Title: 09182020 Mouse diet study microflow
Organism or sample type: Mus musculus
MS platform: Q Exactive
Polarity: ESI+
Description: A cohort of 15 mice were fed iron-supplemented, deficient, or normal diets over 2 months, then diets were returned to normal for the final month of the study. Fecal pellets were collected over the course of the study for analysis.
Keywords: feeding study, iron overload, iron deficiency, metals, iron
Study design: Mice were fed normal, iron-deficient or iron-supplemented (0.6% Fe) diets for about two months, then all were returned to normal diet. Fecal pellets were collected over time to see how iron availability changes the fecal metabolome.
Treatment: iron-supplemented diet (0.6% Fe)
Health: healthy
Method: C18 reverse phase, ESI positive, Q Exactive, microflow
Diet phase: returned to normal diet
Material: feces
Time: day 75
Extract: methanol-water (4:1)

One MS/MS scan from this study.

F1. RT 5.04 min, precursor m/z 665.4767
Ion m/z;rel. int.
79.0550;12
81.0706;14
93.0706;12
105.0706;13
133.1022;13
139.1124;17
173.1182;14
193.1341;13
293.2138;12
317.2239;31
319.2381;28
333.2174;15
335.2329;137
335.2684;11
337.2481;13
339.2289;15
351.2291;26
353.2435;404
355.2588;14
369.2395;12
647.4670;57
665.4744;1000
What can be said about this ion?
Unknown.
